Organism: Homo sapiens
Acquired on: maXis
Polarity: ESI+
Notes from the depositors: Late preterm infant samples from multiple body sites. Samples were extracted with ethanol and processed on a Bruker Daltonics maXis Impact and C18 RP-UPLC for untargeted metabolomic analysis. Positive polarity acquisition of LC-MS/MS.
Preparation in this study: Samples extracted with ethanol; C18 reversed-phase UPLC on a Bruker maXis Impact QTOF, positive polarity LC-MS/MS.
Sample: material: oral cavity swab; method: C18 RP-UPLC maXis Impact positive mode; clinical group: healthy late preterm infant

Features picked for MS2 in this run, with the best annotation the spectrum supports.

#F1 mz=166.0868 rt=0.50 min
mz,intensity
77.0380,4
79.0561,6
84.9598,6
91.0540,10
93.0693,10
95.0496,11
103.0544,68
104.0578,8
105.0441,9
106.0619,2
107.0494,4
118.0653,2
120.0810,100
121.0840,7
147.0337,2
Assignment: [M+H]+, C9H11NO2, NC(Cc1ccccc1)C(=O)O, Phenylalanine [level 2]. (Carboxylic acids and derivatives).
Fragment ions: 79.0561 C6H7+ (C3H5NO2 lost); 91.0540 C7H7+ benzyl/tropylium; 93.0693 C7H9+ (C2H3NO2 lost); 95.0496 C6H7O+ (C3H5NO lost); 103.0544 C8H7+ (CH5NO2 lost); 107.0494 C7H7O+ (C2H5NO lost); 118.0653 C8H8N+ (CH4O2 lost); 120.0810 C8H10N+ phenylalanine immonium

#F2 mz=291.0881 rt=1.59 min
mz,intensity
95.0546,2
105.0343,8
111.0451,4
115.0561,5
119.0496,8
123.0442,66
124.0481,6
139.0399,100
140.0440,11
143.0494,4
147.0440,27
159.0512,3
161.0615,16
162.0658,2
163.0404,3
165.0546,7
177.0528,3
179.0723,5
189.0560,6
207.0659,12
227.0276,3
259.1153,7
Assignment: Neutral formula C15H14O6 ([M+H]+); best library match epicatechin, SMILES Oc1cc(O)c2c(c1)OC(c1ccc(O)c(O)c1)C(O)C2. The spectrum does not separate it from 3`,4,4`,5,7-Pentahydroxyflavan (Oc1cc(O)c2c(c1)OC(c1ccc(O)c(O)c1)CC2O). Compound class: Phenylpropanoids and polyketides / Flavonoids.
Fragment ions: 111.0451 C6H7O2+; 115.0561 C9H7+; 119.0496 C8H7O+; 123.0442 C7H7O2+; 139.0399 C7H7O3+; 143.0494 C10H7O+; 147.0440 C9H7O2+; 161.0615 C10H9O2+; 163.0404 C9H7O3+; 165.0546 C9H9O3+; 179.0723 C10H11O3+; 189.0560 C11H9O3+; 207.0659 C11H11O4+ (C4H4O2 lost)

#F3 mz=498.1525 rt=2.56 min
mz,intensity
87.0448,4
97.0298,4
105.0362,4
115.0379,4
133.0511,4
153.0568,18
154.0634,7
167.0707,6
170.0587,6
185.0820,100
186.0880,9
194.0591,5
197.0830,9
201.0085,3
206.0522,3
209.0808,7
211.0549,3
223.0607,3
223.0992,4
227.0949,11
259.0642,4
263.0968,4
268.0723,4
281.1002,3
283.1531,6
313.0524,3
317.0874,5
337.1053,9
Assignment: Ion formula C19H29N3NaO9S+; adduct and structure open. Another ion of the same compound would help confirm this. Confidence 0.91.
Fragment ions: 87.0448 C4H7O2+; 153.0568 C8H9O3+; 167.0707 C9H11O3+; 185.0820 C9H13O4+

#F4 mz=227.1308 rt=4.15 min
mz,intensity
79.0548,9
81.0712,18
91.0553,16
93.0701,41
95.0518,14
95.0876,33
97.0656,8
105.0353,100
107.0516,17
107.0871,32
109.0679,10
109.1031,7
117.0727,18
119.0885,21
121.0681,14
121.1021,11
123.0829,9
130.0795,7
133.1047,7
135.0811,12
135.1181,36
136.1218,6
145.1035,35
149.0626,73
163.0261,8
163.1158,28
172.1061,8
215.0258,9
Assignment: Likely formula C12H18O4 ([M+H]+, ion C12H19O4+). Confidence 0.94.
Fragment ions: 79.0548 C6H7+; 81.0712 C6H9+; 91.0553 C7H7+; 93.0701 C7H9+; 95.0876 C7H11+; 97.0656 C6H9O+; 105.0353 C7H5O+; 107.0516 C7H7O+; 107.0871 C8H11+; 109.1031 C8H13+; 121.1021 C9H13+; 123.0829 C8H11O+; 135.0811 C9H11O+ (C3H8O3 lost); 135.1181 C10H15+ (C2H4O4 lost); 145.1035 C11H13+ (CH6O4 lost)

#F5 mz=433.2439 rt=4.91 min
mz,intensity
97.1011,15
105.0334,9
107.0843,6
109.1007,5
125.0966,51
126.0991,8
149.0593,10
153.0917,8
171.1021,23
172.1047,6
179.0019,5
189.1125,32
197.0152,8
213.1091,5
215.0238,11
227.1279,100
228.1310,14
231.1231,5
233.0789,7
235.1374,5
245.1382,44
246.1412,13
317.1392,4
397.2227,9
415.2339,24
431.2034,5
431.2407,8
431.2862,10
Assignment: Best ion formula, uncertain: C21H37O9+.
Fragment ions: 97.1011 C7H13+; 105.0334 C7H5O+; 107.0843 C8H11+; 109.1007 C8H13+; 125.0966 C8H13O+; 149.0593 C9H9O2+; 153.0917 C9H13O2+; 171.1021 C9H15O3+; 189.1125 C9H17O4+; 227.1279 C12H19O4+; 231.1231 C11H19O5+; 245.1382 C12H21O5+; 317.1392 C18H21O5+; 397.2227 C21H33O7+ (2 H2O lost); 415.2339 C21H35O8+ (H2O lost)

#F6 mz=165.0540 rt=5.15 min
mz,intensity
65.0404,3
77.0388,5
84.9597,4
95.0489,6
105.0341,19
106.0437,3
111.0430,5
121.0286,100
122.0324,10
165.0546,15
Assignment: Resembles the [M+H]+ spectrum of 4-Allylpyrocatechol (C=CCc1ccc(O)c(O)c1, m/z 151.0754); the precursor differs by +O -H2. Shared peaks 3, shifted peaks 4. Formula C9H8O3, [M+H]+. Treat the relationship as a lead only.
Fragment ions: 65.0404 C5H5+; 95.0489 C6H7O+ (C3H2O2 lost); 105.0341 C7H5O+ (C2H4O2 lost); 121.0286 C7H5O2+ (C2H4O lost); 165.0546 C9H9O3+ (precursor)

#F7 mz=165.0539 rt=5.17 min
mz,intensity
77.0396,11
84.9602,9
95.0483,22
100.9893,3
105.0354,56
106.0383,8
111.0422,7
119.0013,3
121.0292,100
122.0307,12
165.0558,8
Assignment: Ion formula C9H9O3+; adduct and structure open. Confidence 0.99.
Fragment ions: 77.0396 C6H5+ (C3H4O3 lost); 95.0483 C6H7O+ (C3H2O2 lost); 105.0354 C7H5O+ (C2H4O2 lost); 121.0292 C7H5O2+ (C2H4O lost); 165.0558 C9H9O3+ (precursor)

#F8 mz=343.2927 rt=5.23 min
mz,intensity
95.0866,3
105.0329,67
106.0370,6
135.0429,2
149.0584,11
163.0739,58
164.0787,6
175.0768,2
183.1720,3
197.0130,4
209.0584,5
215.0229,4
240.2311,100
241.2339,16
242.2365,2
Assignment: Ion formula C19H39N2O3+; adduct and structure open. Confidence 1.00.
Fragment ions: 105.0329 C7H5O+; 240.2311 C15H30NO+

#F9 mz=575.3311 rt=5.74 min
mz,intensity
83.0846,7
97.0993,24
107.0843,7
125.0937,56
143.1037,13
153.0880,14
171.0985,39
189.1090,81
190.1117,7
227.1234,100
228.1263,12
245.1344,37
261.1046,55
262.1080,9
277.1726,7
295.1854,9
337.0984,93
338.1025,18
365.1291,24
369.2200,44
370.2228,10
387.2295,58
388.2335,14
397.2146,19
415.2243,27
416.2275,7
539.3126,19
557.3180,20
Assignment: Best formula C31H39FN8O2 as [M+H]+; not identified further.
Fragment ions: 83.0846 C6H11+; 107.0843 C8H11+; 227.1234 C16H16F+; 337.0984 C15H10FN8O+; 365.1291 C17H14FN8O+; 539.3126 C31H36FN8+ (2 H2O lost); 557.3180 C31H38FN8O+ (H2O lost)

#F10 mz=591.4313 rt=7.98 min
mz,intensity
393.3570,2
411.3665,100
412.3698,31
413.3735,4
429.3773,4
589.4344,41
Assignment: Likely formula C35H58O7 ([M+H]+, ion C35H59O7+). Confidence 0.95.
Structure candidates for C35H58O7 [M+H]+, most likely first: CCC(CCC(C)C1CCC2C3C(=O)C=C4CC(OC5OC(CO)C(O)C(O)C5O)CCC4(C)C3CCC12C)C(C)C (47%); not listed (53%)
Fragment ions: 411.3665 C29H47O+; 429.3773 C29H49O2+

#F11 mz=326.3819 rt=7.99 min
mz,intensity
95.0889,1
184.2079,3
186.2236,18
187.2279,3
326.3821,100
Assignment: [M]+ of C22H48N: Didecyl-dimethylammonium, CCCCCCCCCC[N+](C)(C)CCCCCCCCCC, or an isomer much like it. Likely class: Organonitrogen compounds. Confidence 0.96.
Structure candidates for C22H48N [M]+, most likely first: Didecyl-dimethylammonium, CCCCCCCCCC[N+](C)(C)CCCCCCCCCC (96%); not listed (4%)
Fragment ions: 184.2079 C12H26N+; 186.2236 C12H28N+; 326.3821 C22H48N+ (precursor)

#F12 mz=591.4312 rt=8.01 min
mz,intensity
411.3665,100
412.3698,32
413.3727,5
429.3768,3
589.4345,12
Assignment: Likely formula C35H58O7 ([M+H]+, ion C35H59O7+). Confidence 0.95.
Structure candidates for C35H58O7 [M+H]+, most likely first: CCC(CCC(C)C1CCC2C3C(=O)C=C4CC(OC5OC(CO)C(O)C(O)C5O)CCC4(C)C3CCC12C)C(C)C (47%); not listed (53%)
Fragment ions: 411.3665 C29H47O+

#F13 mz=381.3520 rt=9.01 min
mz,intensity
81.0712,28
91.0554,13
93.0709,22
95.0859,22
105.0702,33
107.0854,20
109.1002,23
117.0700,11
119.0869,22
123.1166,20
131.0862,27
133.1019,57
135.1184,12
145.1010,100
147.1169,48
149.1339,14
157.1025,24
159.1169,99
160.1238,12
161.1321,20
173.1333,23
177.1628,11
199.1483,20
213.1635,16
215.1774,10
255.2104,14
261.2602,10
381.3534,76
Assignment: Ion formula C28H45+; adduct and structure open. Likely class: Steroids and steroid derivatives. Confidence 0.97.
Fragment ions: 81.0712 C6H9+; 91.0554 C7H7+; 93.0709 C7H9+; 95.0859 C7H11+; 105.0702 C8H9+; 107.0854 C8H11+; 109.1002 C8H13+; 117.0700 C9H9+; 119.0869 C9H11+; 123.1166 C9H15+; 131.0862 C10H11+; 133.1019 C10H13+; 135.1184 C10H15+; 145.1010 C11H13+; 147.1169 C11H15+; 149.1339 C11H17+; 157.1025 C12H13+; 159.1169 C12H15+; 161.1321 C12H17+; 173.1333 C13H17+; 177.1628 C13H21+; 199.1483 C15H19+; 213.1635 C16H21+; 255.2104 C19H27+; 261.2602 C19H33+; 381.3534 C28H45+ (precursor)

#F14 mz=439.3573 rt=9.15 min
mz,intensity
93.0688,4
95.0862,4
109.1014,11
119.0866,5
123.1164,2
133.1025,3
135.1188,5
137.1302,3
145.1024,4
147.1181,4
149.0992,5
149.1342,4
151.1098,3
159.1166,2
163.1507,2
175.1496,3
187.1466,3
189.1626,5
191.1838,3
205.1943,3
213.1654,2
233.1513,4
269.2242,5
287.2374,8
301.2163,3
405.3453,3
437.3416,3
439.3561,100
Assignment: Ion formula C30H47O2+; adduct and structure open. Confidence 0.96.
Fragment ions: 93.0688 C7H9+; 95.0862 C7H11+; 109.1014 C8H13+; 119.0866 C9H11+; 123.1164 C9H15+; 133.1025 C10H13+; 135.1188 C10H15+; 145.1024 C11H13+; 147.1181 C11H15+; 149.1342 C11H17+; 159.1166 C12H15+; 163.1507 C12H19+; 175.1496 C13H19+; 189.1626 C14H21+; 205.1943 C15H25+; 213.1654 C16H21+; 287.2374 C20H31O+; 301.2163 C20H29O2+; 439.3561 C30H47O2+ (precursor)

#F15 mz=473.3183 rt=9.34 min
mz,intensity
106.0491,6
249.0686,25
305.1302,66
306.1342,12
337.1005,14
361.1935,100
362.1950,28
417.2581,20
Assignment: Likely formula C29H45O3P ([M+H]+, ion C29H46O3P+). Likely class: Benzene and substituted derivatives. Confidence 0.94.
Structure candidates for C29H45O3P [M+H]+, most likely first: CC(C)(C)c1ccc(OP(C)(=O)Oc2ccc(C(C)(C)C)cc2C(C)(C)C)c(C(C)(C)C)c1 (25%); bis(2,4-ditert-butylphenyl) methyl phosphite, COP(Oc1ccc(C(C)(C)C)cc1C(C)(C)C)Oc1ccc(C(C)(C)C)cc1C(C)(C)C (14%); Cc1cc(C(C)(C)C)c(OP(O)Oc2ccc(C(C)(C)C)cc2C(C)(C)C)c(C(C)(C)C)c1 (11%); not listed (50%)
Fragment ions: 305.1302 C17H22O3P+; 361.1935 C21H30O3P+; 417.2581 C25H38O3P+ (C4H8 lost)

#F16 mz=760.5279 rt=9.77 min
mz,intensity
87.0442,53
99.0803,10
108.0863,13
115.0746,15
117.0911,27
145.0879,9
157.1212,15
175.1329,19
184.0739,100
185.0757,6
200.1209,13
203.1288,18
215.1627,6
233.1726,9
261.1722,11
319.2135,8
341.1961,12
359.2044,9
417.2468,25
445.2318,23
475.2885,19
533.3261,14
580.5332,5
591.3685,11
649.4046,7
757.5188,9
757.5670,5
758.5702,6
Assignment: Lipid: PC O-36:8 (C44H74NO7P, [M+H]+).
Fragment ions: 87.0442 C4H7O2+; 99.0803 C6H11O+; 115.0746 C6H11O2+; 117.0911 C6H13O2+; 145.0879 C7H13O3+; 175.1329 C9H19O3+; 184.0739 C5H15NO4P+; 203.1288 C10H19O4+; 215.1627 C12H23O3+; 475.2885 C24H44O7P+; 580.5332 C36H70NO4+

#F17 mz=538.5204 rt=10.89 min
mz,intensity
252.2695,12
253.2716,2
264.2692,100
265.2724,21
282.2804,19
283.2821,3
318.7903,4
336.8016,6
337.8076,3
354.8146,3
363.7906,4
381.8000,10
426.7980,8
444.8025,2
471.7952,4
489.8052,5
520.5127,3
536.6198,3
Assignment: [M+H]+ of Cer 18:1;O2/16:0, C34H67NO3 (rule-based lipid annotation). Double-bond positions are not determined.
Fragment ions: 252.2695 C17H34N+; 264.2692 C18H34N+; 282.2804 C18H36NO+

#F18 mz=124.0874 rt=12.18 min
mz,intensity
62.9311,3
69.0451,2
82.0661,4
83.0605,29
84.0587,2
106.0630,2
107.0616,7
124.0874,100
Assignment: Ion formula C6H10N3+; adduct and structure open. Likely class: Diazines. Confidence 1.00.
Fragment ions: 69.0451 C3H5N2+ (C3H5N lost); 82.0661 C5H8N+ (CH2N2 lost); 83.0605 C4H7N2+ (C2H3N lost); 107.0616 C6H7N2+ (NH3 lost); 124.0874 C6H10N3+ (precursor)
